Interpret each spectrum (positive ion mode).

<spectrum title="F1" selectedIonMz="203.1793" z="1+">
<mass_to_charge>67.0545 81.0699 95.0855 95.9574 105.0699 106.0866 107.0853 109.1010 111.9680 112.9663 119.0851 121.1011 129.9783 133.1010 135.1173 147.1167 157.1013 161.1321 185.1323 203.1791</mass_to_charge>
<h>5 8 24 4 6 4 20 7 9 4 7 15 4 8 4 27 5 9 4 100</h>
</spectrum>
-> Ion formula C15H23+; adduct and structure open. Elutes at 6.7 min.
Fragment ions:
- 67.0545 C5H7+
- 81.0699 C6H9+
- 95.0855 C7H11+
- 105.0699 C8H9+
- 107.0853 C8H11+
- 109.1010 C8H13+
- 119.0851 C9H11+
- 121.1011 C9H13+
- 133.1010 C10H13+
- 135.1173 C10H15+
- 147.1167 C11H15+
- 161.1321 C12H17+
- 203.1791 precursor

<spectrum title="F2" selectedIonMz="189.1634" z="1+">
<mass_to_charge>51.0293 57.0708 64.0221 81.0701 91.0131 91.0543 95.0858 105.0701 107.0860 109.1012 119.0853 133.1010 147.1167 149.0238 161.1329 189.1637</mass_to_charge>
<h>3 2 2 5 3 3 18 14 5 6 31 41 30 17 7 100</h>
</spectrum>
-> Ion formula C14H21+; adduct and structure open. Elutes at 6.4 min.
Fragment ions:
- 57.0708 C4H9+
- 81.0701 C6H9+
- 91.0543 C7H7+
- 95.0858 C7H11+
- 105.0701 C8H9+
- 107.0860 C8H11+
- 109.1012 C8H13+
- 119.0853 C9H11+
- 133.1010 C10H13+
- 147.1167 C11H15+
- 161.1329 C12H17+
- 189.1637 precursor

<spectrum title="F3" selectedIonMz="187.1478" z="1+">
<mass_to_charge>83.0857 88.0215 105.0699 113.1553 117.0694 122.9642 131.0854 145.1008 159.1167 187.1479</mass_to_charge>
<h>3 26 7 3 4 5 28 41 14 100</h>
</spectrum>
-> Ion formula C14H19+; adduct and structure open. Elutes at 6.7 min.
Fragment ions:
- 83.0857 C6H11+
- 105.0699 C8H9+
- 117.0694 C9H9+
- 131.0854 C10H11+
- 145.1008 C11H13+
- 159.1167 C12H15+
- 187.1479 precursor

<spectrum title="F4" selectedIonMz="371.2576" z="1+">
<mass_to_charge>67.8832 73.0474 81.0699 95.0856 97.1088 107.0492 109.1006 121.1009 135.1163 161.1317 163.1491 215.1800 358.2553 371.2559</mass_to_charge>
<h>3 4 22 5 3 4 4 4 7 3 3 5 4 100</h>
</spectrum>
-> Ion formula C24H35O3+; adduct and structure open. Elutes at 6.7 min.
Fragment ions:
- 81.0699 C6H9+
- 95.0856 C7H11+
- 107.0492 C7H7O+
- 109.1006 C8H13+
- 121.1009 C9H13+
- 135.1163 C10H15+
- 161.1317 C12H17+
- 215.1800 C16H23+
- 371.2559 precursor

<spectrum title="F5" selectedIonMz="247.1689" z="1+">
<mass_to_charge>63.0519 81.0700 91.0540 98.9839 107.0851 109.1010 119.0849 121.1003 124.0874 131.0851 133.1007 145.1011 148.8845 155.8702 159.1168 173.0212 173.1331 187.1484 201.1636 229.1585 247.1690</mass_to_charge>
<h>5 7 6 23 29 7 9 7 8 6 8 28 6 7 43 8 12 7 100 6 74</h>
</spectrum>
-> Ion formula C16H23O2+; adduct and structure open. Elutes at 6.0 min.
Fragment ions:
- 81.0700 C6H9+
- 91.0540 C7H7+
- 107.0851 C8H11+
- 109.1010 C8H13+
- 119.0849 C9H11+
- 121.1003 C9H13+
- 131.0851 C10H11+
- 133.1007 C10H13+
- 145.1011 C11H13+
- 159.1168 C12H15+
- 173.1331 C13H17+
- 187.1484 C14H19+
- 201.1636 C15H21+
- 229.1585 C16H21O+
- 247.1690 precursor
Structure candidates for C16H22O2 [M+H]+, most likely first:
- C=C1CCCC2(C)CC3OC(=O)C4(CC4)C3CC12: 18%
- CC1=C2C3OC(=O)C(C)(C)C3CCC2(C)C=CC1: 3%
- other: 79%

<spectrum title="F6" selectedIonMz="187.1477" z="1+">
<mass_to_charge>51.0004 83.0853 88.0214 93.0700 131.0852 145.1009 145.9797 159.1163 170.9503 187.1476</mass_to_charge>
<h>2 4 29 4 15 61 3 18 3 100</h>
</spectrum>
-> Ion formula C14H19+; adduct and structure open. Elutes at 6.4 min.
Fragment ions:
- 83.0853 C6H11+
- 93.0700 C7H9+
- 131.0852 C10H11+
- 145.1009 C11H13+
- 159.1163 C12H15+
- 187.1476 precursor

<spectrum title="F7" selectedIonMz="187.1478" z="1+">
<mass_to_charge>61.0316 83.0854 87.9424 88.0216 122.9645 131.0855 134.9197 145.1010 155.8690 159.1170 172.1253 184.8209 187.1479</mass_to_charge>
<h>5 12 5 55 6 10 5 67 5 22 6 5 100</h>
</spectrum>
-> Ion formula C14H19+; adduct and structure open. Elutes at 6.1 min.
Fragment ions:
- 83.0854 C6H11+
- 131.0855 C10H11+
- 145.1010 C11H13+
- 159.1170 C12H15+
- 187.1479 precursor

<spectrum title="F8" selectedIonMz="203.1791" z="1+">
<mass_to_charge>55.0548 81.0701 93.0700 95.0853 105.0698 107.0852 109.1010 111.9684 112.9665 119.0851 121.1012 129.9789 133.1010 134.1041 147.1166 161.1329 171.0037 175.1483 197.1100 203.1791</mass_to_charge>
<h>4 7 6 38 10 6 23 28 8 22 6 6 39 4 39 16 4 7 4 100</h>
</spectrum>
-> Ion formula C15H23+; adduct and structure open. Elutes at 7.0 min.
Fragment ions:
- 55.0548 C4H7+
- 81.0701 C6H9+
- 93.0700 C7H9+
- 95.0853 C7H11+
- 105.0698 C8H9+
- 107.0852 C8H11+
- 109.1010 C8H13+
- 119.0851 C9H11+
- 121.1012 C9H13+
- 133.1010 C10H13+
- 147.1166 C11H15+
- 161.1329 C12H17+
- 175.1483 C13H19+
- 203.1791 precursor

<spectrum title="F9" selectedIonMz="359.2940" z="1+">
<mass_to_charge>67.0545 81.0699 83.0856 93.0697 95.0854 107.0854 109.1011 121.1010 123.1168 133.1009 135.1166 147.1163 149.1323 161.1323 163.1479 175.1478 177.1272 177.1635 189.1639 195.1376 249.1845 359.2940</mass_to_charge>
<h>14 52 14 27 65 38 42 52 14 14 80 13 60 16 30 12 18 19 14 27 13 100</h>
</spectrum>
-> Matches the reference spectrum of Lithocholic acid. Formula C24H40O3, ion [M+H-H2O]+, structure CC(CCC(=O)O)C1CCC2C3CCC4CC(O)CCC4(C)C3CCC12C. Elutes at 6.6 min.
Fragment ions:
- 67.0545 C5H7+
- 81.0699 C6H9+
- 83.0856 C6H11+
- 93.0697 C7H9+
- 95.0854 C7H11+
- 107.0854 C8H11+
- 109.1011 C8H13+
- 121.1010 C9H13+
- 123.1168 C9H15+
- 133.1009 C10H13+
- 135.1166 C10H15+
- 147.1163 C11H15+
- 149.1323 C11H17+
- 161.1323 C12H17+
- 163.1479 C12H19+
- 175.1478 C13H19+
- 177.1272 C12H17O+
- 177.1635 C13H21+
- 189.1639 C14H21+
- 195.1376 C12H19O2+
- 249.1845 C16H25O2+
- 359.2940 precursor

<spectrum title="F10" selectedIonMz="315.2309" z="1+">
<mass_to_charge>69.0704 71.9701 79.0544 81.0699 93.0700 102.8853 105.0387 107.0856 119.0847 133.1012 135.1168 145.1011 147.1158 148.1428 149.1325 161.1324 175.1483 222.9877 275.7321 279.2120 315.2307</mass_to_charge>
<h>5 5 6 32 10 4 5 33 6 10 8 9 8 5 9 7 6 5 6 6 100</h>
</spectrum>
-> Ion formula C21H31O2+; adduct and structure open. Elutes at 6.4 min.
Fragment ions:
- 69.0704 C5H9+
- 79.0544 C6H7+
- 81.0699 C6H9+
- 93.0700 C7H9+
- 107.0856 C8H11+
- 119.0847 C9H11+
- 133.1012 C10H13+
- 135.1168 C10H15+
- 145.1011 C11H13+
- 147.1158 C11H15+
- 149.1325 C11H17+
- 161.1324 C12H17+
- 175.1483 C13H19+
- 315.2307 precursor
Structure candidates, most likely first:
- Alfaxalone, CC(=O)C1CCC2C3CCC4CC(O)CCC4(C)C3C(=O)CC12C as [M+H-H2O]+: 30%
- CC12CCCC=C1CCC1C2CCC2(C)C(=CC(=O)O)CCC12 as [M+H]+: 20%
- CC(=O)OC1=CCC2C3CCC4CC=CCC4(C)C3CCC12C as [M+H]+: 12%
- COC(=O)CC12CCCC1C1CCC3=CCC=CC3(C)C1CC2 as [M+H]+: 5%
- other: 33%

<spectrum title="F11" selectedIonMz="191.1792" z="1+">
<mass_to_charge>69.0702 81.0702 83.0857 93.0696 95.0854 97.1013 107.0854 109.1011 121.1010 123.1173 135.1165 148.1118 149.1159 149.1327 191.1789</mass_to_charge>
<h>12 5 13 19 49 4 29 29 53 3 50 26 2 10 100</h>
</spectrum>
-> Ion formula C14H23+; adduct and structure open. Elutes at 7.4 min.
Fragment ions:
- 69.0702 C5H9+
- 81.0702 C6H9+
- 83.0857 C6H11+
- 93.0696 C7H9+
- 95.0854 C7H11+
- 97.1013 C7H13+
- 107.0854 C8H11+
- 109.1011 C8H13+
- 121.1010 C9H13+
- 123.1173 C9H15+
- 135.1165 C10H15+
- 149.1327 C11H17+
- 191.1789 precursor

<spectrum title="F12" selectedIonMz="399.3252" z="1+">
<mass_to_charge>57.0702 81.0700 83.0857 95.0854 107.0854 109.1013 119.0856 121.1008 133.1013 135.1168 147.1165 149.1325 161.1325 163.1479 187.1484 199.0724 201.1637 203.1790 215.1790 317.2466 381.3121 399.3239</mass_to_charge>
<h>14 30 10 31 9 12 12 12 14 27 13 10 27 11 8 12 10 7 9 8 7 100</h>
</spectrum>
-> Ion formula C27H43O2+; adduct and structure open. Elutes at 6.8 min.
Fragment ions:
- 57.0702 C4H9+
- 81.0700 C6H9+
- 83.0857 C6H11+
- 95.0854 C7H11+
- 107.0854 C8H11+
- 109.1013 C8H13+
- 119.0856 C9H11+
- 121.1008 C9H13+
- 133.1013 C10H13+
- 135.1168 C10H15+
- 147.1165 C11H15+
- 149.1325 C11H17+
- 161.1325 C12H17+
- 163.1479 C12H19+
- 187.1484 C14H19+
- 201.1637 C15H21+
- 203.1790 C15H23+
- 215.1790 C16H23+
- 317.2466 C21H33O2+
- 399.3239 precursor
Structure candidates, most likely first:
- 3-hydroxy-5-cholestenoic acid, CC(CCCC(C)C1CCC2C3CC=C4CC(O)CCC4(C)C3CCC12C)C(=O)O as [M+H-H2O]+: 7%
- 3beta,7beta-Dihydroxy-5beta-cholestan-26-oic acid, CC(CCCC(C)C1CCC2C3C(O)CC4CC(O)CCC4(C)C3CCC12C)C(=O)O as [M+H-2H2O]+: 6%
- other: 87%

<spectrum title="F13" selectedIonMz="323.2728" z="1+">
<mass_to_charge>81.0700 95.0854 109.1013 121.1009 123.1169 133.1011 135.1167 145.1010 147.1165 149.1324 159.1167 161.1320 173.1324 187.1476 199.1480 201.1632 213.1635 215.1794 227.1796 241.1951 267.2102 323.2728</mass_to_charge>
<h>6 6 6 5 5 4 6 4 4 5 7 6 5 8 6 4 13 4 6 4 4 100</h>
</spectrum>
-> Ion formula C24H35+; adduct and structure open. Elutes at 6.7 min.
Fragment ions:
- 81.0700 C6H9+
- 95.0854 C7H11+
- 109.1013 C8H13+
- 121.1009 C9H13+
- 123.1169 C9H15+
- 133.1011 C10H13+
- 135.1167 C10H15+
- 145.1010 C11H13+
- 147.1165 C11H15+
- 149.1324 C11H17+
- 159.1167 C12H15+
- 161.1320 C12H17+
- 173.1324 C13H17+
- 187.1476 C14H19+
- 199.1480 C15H19+
- 201.1632 C15H21+
- 213.1635 C16H21+
- 215.1794 C16H23+
- 227.1796 C17H23+
- 241.1951 C18H25+
- 267.2102 C20H27+
- 323.2728 precursor

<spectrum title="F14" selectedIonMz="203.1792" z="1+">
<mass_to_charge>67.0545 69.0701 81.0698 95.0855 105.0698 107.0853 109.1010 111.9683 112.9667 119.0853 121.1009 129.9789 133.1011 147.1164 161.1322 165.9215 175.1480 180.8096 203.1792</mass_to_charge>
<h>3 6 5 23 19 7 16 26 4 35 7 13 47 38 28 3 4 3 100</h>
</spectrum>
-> Ion formula C15H23+; adduct and structure open. Elutes at 7.4 min.
Fragment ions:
- 67.0545 C5H7+
- 69.0701 C5H9+
- 81.0698 C6H9+
- 95.0855 C7H11+
- 105.0698 C8H9+
- 107.0853 C8H11+
- 109.1010 C8H13+
- 119.0853 C9H11+
- 121.1009 C9H13+
- 133.1011 C10H13+
- 147.1164 C11H15+
- 161.1322 C12H17+
- 175.1480 C13H19+
- 203.1792 precursor

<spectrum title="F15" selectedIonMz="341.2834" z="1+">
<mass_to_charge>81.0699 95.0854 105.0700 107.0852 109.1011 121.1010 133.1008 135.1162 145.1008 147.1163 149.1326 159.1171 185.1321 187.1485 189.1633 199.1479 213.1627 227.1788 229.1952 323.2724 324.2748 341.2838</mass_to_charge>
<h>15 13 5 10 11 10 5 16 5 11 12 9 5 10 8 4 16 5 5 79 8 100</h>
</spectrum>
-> Ion formula C24H37O+; adduct and structure open. Elutes at 6.6 min.
Fragment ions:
- 81.0699 C6H9+
- 95.0854 C7H11+
- 105.0700 C8H9+
- 107.0852 C8H11+
- 109.1011 C8H13+
- 121.1010 C9H13+
- 133.1008 C10H13+
- 135.1162 C10H15+
- 145.1008 C11H13+
- 147.1163 C11H15+
- 149.1326 C11H17+
- 159.1171 C12H15+
- 185.1321 C14H17+
- 187.1485 C14H19+
- 189.1633 C14H21+
- 199.1479 C15H19+
- 213.1627 C16H21+
- 227.1788 C17H23+
- 229.1952 C17H25+
- 323.2724 C24H35+
- 341.2838 precursor
Structure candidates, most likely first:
- CC(CCC=O)C1CCC2C3CCC4CC(O)CCC4(C)C3=CCC12C as [M+H-H2O]+: 4%
- CC(=O)CCCC1CCC2C3CC=C4CC(O)CCC4(C)C3CCC12C as [M+H-H2O]+: 3%
- Lithocholic acid, CC(CCC(=O)O)C1CCC2C3CCC4CC(O)CCC4(C)C3CCC12C as [M+H-2H2O]+: 3%
- other: 90%

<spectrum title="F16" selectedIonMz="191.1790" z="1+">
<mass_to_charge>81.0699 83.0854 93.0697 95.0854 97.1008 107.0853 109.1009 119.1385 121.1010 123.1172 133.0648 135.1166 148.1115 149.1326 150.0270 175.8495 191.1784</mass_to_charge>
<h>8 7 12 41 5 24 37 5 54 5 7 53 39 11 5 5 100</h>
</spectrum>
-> Ion formula C14H23+; adduct and structure open. Elutes at 7.0 min.
Fragment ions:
- 81.0699 C6H9+
- 83.0854 C6H11+
- 93.0697 C7H9+
- 95.0854 C7H11+
- 97.1008 C7H13+
- 107.0853 C8H11+
- 109.1009 C8H13+
- 121.1010 C9H13+
- 123.1172 C9H15+
- 135.1166 C10H15+
- 149.1326 C11H17+
- 191.1784 precursor

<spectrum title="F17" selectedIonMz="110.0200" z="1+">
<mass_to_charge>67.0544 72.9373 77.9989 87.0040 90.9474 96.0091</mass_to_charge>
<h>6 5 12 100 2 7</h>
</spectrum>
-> Not annotated. Elutes at 6.2 min.

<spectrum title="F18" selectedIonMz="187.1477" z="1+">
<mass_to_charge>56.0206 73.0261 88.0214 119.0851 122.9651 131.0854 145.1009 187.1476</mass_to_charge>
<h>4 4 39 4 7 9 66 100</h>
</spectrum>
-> Ion formula C14H19+; adduct and structure open. Elutes at 7.0 min.
Fragment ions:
- 119.0851 C9H11+
- 131.0854 C10H11+
- 145.1009 C11H13+
- 187.1476 precursor

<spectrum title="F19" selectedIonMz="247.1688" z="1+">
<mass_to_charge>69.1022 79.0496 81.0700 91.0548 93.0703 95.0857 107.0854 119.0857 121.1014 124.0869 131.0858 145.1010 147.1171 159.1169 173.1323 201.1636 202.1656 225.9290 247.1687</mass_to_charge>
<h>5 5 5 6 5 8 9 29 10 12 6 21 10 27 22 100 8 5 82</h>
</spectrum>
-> Ion formula C16H23O2+; adduct and structure open. Elutes at 6.4 min.
Fragment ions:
- 81.0700 C6H9+
- 91.0548 C7H7+
- 93.0703 C7H9+
- 95.0857 C7H11+
- 107.0854 C8H11+
- 119.0857 C9H11+
- 121.1014 C9H13+
- 131.0858 C10H11+
- 145.1010 C11H13+
- 147.1171 C11H15+
- 159.1169 C12H15+
- 173.1323 C13H17+
- 201.1636 C15H21+
- 247.1687 precursor
Structure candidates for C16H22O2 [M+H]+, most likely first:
- C=C1CCCC2(C)CC3OC(=O)C4(CC4)C3CC12: 19%
- CC1=C2C3OC(=O)C(C)(C)C3CCC2(C)C=CC1: 3%
- other: 78%

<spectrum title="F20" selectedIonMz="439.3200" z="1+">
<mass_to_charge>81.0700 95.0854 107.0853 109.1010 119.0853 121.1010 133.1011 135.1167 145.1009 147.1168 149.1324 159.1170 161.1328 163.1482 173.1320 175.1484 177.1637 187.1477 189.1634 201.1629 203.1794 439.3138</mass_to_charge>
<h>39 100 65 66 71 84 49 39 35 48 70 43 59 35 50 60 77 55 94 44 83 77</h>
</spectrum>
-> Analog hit: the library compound | CC(=CCCC(C)C1CCC2(C)C3=CCC4C(C)(C)C(=O)CCC4(C)C3CCC12C)C(=O)O | [M+H]+ | delta -16.0313 | -CH4. Likely C29H42O3, observed as [M+H]+. The scaffold is a hypothesis. Elutes at 6.3 min.
Fragment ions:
- 81.0700 C6H9+
- 95.0854 C7H11+
- 107.0853 C8H11+
- 109.1010 C8H13+
- 119.0853 C9H11+
- 121.1010 C9H13+
- 133.1011 C10H13+
- 135.1167 C10H15+
- 145.1009 C11H13+
- 147.1168 C11H15+
- 149.1324 C11H17+
- 159.1170 C12H15+
- 161.1328 C12H17+
- 163.1482 C12H19+
- 173.1320 C13H17+
- 175.1484 C13H19+
- 187.1477 C14H19+
- 189.1634 C14H21+
- 201.1629 C15H21+
- 203.1794 C15H23+

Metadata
Source: Rattus
Acquired on: Q Exactive
Preparation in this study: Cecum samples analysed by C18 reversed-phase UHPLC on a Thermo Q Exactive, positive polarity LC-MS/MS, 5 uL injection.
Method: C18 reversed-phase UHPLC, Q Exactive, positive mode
Material: cecum
Project: SEED - Rat Cecum
MassIVE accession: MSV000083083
